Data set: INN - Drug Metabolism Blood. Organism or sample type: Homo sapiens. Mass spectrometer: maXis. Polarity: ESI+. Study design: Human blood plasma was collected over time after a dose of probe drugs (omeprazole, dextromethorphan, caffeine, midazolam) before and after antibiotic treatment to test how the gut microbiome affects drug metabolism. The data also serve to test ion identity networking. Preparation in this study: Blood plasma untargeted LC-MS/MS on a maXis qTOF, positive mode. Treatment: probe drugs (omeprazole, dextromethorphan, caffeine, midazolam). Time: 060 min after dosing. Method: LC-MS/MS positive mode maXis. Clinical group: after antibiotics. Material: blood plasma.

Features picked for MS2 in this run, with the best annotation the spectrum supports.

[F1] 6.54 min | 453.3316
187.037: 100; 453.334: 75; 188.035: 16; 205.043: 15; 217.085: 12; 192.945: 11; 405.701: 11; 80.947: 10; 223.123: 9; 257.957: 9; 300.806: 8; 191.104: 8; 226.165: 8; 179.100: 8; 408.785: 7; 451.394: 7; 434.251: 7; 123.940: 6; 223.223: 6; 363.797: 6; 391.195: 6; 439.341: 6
Unknown.

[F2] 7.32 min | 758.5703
184.073: 100 [C5H15NO4P+]; 758.571: 39 [precursor]; 124.999: 7 [C2H6O4P+]; 185.077: 4; 186.075: 3; 86.096: 3; 226.948: 2; 92.090: 2; 87.101: 2; 183.987: 2; 463.390: 2; 756.502: 1; 295.967: 1; 183.971: 1; 255.118: 1; 90.947: 1; 288.819: 1; 415.386: 1; 521.893: 1; 133.102: 1; 185.115: 1; 575.490: 1
phosphatidylcholine; PC 34:2; C42H80NO8P; [M+H]+.

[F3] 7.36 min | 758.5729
184.072: 100 [C5H15NO4P+]; 758.570: 53 [precursor]; 185.073: 3; 184.038: 2; 124.998: 2; 166.062: 2; 95.086: 1; 132.957: 1
PC 34:2, C42H80NO8P, [M+H]+; phosphatidylcholine by its class-specific fragments. Sum composition; the individual chains are not resolved.

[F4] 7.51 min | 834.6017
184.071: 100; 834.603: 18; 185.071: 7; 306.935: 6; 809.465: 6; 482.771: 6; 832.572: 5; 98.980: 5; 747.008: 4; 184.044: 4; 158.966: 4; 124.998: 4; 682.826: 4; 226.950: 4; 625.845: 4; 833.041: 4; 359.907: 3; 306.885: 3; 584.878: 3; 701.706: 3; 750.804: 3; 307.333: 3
[M+H]+ of PC 40:6, C48H84NO8P (rule-based lipid annotation).
